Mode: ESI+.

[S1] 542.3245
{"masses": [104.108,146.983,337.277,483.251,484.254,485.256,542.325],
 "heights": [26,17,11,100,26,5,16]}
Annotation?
Fragments: 483.251 C23H41NaO7P+, 104.108 C5H14NO+. C26H50NNaO7P+; most likely C26H50NO7P as [M+Na]+. No structure assigned. Likely class: Glycerophospholipids. Retention time: 410 s.

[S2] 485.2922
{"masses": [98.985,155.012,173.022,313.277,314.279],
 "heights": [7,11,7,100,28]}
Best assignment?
Tentative composition C22H46O9P+. This ion alone may not settle the call. Retention time: 427 s.

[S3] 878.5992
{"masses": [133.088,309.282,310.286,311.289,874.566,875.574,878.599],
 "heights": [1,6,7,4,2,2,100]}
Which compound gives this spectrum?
Not annotated. Retention time: 533 s.

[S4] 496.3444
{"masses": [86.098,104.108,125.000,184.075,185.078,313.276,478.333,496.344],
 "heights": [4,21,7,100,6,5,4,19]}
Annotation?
Fragments: 478.333 C24H49NO6P+, 125.000 C2H6O4P+, 104.108 C5H14NO+, 86.098 C5H12N+. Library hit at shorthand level: LPC 16:0 | C24H51NO7P | [M]+. Class: lysophosphatidylcholine. Retention time: 420 s.

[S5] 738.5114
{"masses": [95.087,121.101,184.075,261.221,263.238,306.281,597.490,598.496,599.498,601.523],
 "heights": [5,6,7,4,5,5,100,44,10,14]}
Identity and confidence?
Peaks explained: 601.523 C39H69O4+, 306.281 C20H36NO+, 121.101 C9H13+, 95.087 C7H11+. Ion formula C41H73NO8P+; adduct and structure open. Likely class: Glycerophospholipids. Retention time: 609 s.

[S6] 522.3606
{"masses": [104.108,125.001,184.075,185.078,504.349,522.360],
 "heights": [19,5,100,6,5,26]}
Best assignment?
Fragment formulas: 504.349 C26H51NO6P+, 104.108 C5H14NO+. Ion formula C26H53NO7P+; adduct and structure open. Likely class: Glycerophospholipids. Retention time: 429 s.

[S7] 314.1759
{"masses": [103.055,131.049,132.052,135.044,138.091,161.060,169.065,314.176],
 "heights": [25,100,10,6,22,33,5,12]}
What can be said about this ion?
Fragment formulas: 161.060 C10H9O2+, 131.049 C9H7O+, 103.055 C8H7+. Ion formula C19H24NO3+; adduct and structure open. Likely class: Benzodioxoles. Retention time: 389 s.

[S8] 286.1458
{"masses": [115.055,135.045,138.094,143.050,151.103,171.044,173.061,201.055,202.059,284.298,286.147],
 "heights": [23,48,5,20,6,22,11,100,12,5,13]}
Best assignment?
Fragment formulas: 201.055 C12H9O3+, 171.044 C11H7O2+, 135.045 C8H7O2+, 115.055 C9H7+. Putatively Piperine (C17H19NO3, [M+H]+): C1CCCCN1C(=O)C=CC=Cc1ccc2c(c1)OCO2. (Alkaloids and derivatives). Retention time: 597 s.

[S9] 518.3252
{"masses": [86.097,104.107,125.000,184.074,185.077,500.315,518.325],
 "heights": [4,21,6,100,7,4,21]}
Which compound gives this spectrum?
Assigned ions: 500.315 C26H47NO6P+, 125.000 C2H6O4P+, 104.107 C5H14NO+, 86.097 C5H12N+. Fragments are those of a lysophosphatidylcholine. Mass fits LPC 18:3, C26H48NO7P, as [M+H]+. Retention time: 390 s.

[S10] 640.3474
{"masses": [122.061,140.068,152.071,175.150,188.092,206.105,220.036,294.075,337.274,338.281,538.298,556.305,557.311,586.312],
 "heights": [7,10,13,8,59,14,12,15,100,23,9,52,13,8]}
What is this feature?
Main product ions: 337.274 C21H37O3+, 220.036 C7H11NO5P+, 188.092 C8H14NO4+, 152.071 C8H10NO2+. C29H55NO12P+; most likely C29H54NO12P as [M+H]+. No structure assigned. Likely class: Glycerophospholipids. Retention time: 400 s.
Ranked candidates for C29H54NO12P [M+H]+: CCCCCC=CCC=CCCCCCCCC(=O)OCC(O)COP(=O)(O)OCCNCC1(O)OCC(O)C(O)C1O, p=0.44; CCCCCC=CCC=CCCCCCCCC(=O)OC(CO)COP(=O)(O)OCCNCC1(O)OCC(O)C(O)C1O, p=0.27; Hexosyl LPE 18:2, CCCCCC=CCC=CCCCCCCCC(=O)OC(CO)COP(=O)(O)OCCNC1OC(CO)C(O)C(O)C1O, p=0.06; other, p=0.23

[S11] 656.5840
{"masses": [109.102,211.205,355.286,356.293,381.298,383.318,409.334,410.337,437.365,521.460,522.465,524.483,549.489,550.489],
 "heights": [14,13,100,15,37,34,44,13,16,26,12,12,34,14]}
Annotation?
Fragments: 383.318 C23H43O4+, 356.293 C24H38NO+, 109.102 C8H13+. Ion formula C39H78NO6+; adduct and structure open. Likely class: Glycerolipids. Retention time: 629 s.

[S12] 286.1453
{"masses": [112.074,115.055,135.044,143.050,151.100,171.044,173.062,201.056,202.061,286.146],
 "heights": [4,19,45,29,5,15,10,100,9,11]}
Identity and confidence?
Main product ions: 201.056 C12H9O3+, 143.050 C10H7O+, 135.044 C8H7O2+. Piperine, C17H19NO3, [M+H]+, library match (level 2). SMILES c1c(C=CC=CC(=O)N2CCCCC2)ccc2c1OCO2 Regioisomers cannot be ruled out by MS2. (Alkaloids and derivatives). Retention time: 628 s.

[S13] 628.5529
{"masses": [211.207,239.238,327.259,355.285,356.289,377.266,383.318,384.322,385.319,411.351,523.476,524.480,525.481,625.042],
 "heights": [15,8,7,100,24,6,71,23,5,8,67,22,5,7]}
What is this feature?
Fragment formulas: 523.476 C33H63O4+, 383.318 C23H43O4+, 355.285 C21H39O4+. Ion formula C37H74NO6+; adduct and structure open. Likely class: Glycerolipids. Retention time: 632 s.

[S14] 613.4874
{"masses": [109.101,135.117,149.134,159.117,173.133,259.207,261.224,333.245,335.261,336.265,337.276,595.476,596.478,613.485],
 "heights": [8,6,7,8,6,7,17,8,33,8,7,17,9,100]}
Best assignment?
Assigned ions: 595.476 C39H63O4+, 335.261 C21H35O3+. C39H65O5+; most likely C39H64O5 as [M+H]+. No structure assigned. Likely class: Glycerolipids. Retention time: 608 s.

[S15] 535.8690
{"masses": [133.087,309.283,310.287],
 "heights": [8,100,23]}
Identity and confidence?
No annotation. Retention time: 529 s.

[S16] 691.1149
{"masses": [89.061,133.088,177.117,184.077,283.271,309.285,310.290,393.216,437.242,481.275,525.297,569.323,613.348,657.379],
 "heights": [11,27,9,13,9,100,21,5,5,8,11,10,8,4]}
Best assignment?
No annotation. Retention time: 479 s.

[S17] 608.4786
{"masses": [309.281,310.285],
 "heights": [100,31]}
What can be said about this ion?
C32H66NO9+; most likely C32H62O9 as [M+NH4]+. No structure assigned. Likely class: Fatty Acyls. Retention time: 542 s.
Ranked candidates for C32H62O9 [M+NH4]+: CCCCCCCCC=CCCCCCCCC(=O)OCCOCCOCCOCCOCCOCCOCCO (in silico), p=0.17; other, p=0.83

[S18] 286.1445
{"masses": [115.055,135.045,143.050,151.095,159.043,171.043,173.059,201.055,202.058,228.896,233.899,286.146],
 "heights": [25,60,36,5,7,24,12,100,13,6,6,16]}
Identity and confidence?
Losses: C5H11N (piperidine) to 201.055. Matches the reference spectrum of Piperine. Formula C17H19NO3, ion [M+H]+, structure O=C(C=CC=Cc1ccc2c(c1)OCO2)N1CCCCC1. (Alkaloids and derivatives). Retention time: 627 s.

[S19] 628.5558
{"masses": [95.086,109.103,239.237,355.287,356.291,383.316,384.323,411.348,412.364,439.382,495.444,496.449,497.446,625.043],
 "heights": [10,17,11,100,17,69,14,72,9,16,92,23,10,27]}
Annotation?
Fragment formulas: 495.444 C31H59O4+, 439.382 C27H51O4+, 411.348 C25H47O4+, 383.316 C23H43O4+, 355.287 C21H39O4+, 109.103 C8H13+. C37H74NO6+; most likely C37H70O6 as [M+NH4]+. No structure assigned. Likely class: Glycerolipids. Retention time: 603 s.

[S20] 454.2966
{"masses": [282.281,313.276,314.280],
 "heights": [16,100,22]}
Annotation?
Peaks explained: 313.276 C19H37O3+, 282.281 C18H36NO+. [M+H]+ of LPE 16:0, C21H44NO7P; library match, given at the level the spectrum supports. Branching and the place of the chain on the backbone are not determined. Retention time: 419 s.

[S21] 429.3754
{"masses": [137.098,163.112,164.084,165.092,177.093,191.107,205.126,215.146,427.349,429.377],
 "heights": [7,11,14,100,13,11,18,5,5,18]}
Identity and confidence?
Fragment formulas: 191.107 C12H15O2+, 165.092 C10H13O2+, 163.112 C11H15O+. Ion formula C29H49O2+; adduct and structure open. Likely class: Prenol lipids. Retention time: 581 s.
Ranked candidates for C29H48O2 [M+H]+: Cc1c(C)c2c(c(C)c1O)CCC(C)(C=CCC(C)CCCC(C)CCCC(C)C)O2, p=0.26; other, p=0.74

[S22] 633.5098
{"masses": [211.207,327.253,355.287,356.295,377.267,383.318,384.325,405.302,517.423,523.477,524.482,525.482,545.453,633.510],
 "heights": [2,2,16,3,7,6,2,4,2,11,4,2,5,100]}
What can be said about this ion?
Peaks explained: 523.477 C33H63O4+, 517.423 C31H58NaO4+, 383.318 C23H43O4+, 377.267 C21H38NaO4+, 355.287 C21H39O4+, 211.207 C14H27O+. C37H70NaO6+; most likely C37H70O6 as [M+Na]+. No structure assigned. Likely class: Glycerolipids. Retention time: 624 s.

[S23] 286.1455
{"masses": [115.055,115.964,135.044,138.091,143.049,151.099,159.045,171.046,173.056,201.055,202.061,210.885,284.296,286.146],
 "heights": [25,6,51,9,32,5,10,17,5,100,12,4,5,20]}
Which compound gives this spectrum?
Main product ions: 201.055 C12H9O3+, 143.049 C10H7O+, 135.044 C8H7O2+. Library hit: Piperine; C17H19NO3; [M+H]+; O=C(C=CC=Cc1ccc2c(c1)OCO2)N1CCCCC1. Retention time: 594 s.

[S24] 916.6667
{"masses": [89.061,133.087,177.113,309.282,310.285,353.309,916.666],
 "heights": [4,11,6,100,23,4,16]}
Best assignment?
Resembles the [M+NH4]+ spectrum of *OCC(COP(=O)(O)OCC(CO)O*)O* with * = 3 chains, 42:2 in total (m/z 890.6481); the precursor differs by +C2H2. That gives C50H91O11P ([M+NH4]+). Likely change: C2H2 more (two carbons and a double bond). The scaffold is a hypothesis. Retention time: 532 s.

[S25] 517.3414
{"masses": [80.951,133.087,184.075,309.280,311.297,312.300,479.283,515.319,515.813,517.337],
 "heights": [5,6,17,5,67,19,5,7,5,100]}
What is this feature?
Not annotated. Retention time: 558 s.

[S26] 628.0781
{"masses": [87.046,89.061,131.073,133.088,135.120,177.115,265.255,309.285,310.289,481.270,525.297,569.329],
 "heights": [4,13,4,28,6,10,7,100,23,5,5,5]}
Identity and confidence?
Not annotated. Retention time: 483 s.

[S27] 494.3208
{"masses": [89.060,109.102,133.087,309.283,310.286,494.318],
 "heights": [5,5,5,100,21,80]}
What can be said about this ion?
Not annotated. Retention time: 530 s.

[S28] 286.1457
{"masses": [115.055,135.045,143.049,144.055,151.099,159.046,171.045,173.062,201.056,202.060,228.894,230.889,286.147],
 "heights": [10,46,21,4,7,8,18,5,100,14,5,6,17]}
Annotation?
Main product ions: 201.056 C12H9O3+, 171.045 C11H7O2+, 143.049 C10H7O+, 135.045 C8H7O2+, 115.055 C9H7+. Neutral formula C17H19NO3 ([M+H]+); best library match Piperine, SMILES O=C(C=CC=Cc1ccc2c(c1)OCO2)N1CCCCC1. Retention time: 596 s.

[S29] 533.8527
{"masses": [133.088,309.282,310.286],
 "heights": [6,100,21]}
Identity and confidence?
Unassigned. Retention time: 525 s.

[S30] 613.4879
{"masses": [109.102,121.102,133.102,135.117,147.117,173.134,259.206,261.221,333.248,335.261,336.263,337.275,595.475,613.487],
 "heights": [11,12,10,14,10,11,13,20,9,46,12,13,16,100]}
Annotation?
Fragments: 595.475 C39H63O4+, 337.275 C21H37O3+, 335.261 C21H35O3+, 261.221 C18H29O+, 259.206 C18H27O+, 135.117 C10H15+. C39H65O5+; most likely C39H64O5 as [M+H]+. No structure assigned. Likely class: Glycerolipids. Retention time: 576 s.

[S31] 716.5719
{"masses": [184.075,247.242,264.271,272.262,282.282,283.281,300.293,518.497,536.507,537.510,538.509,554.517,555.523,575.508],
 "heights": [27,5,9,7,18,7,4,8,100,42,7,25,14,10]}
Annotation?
Fragments: 536.507 C34H66NO3+, 184.075 C12H10NO+. C40H78NO9+; most likely C40H77NO9 as [M+H]+. No structure assigned. Likely class: Sphingolipids. Retention time: 607 s.

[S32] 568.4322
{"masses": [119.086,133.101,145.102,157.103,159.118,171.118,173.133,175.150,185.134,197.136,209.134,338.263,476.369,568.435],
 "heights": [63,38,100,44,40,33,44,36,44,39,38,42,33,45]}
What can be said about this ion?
No annotation. Retention time: 579 s.

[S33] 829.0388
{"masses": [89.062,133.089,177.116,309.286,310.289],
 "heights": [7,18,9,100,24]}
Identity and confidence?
No confident match or formula. Retention time: 490 s.

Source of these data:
Source given for the study: food metagenome
Mass spectrometer: maXis
Material: food
Extract: ethanol-water
Method: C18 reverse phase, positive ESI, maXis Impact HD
Title: GFOP - Food - Plate1-26;28
Keywords: Food, Global FoodOmics, GFOP, Beverage
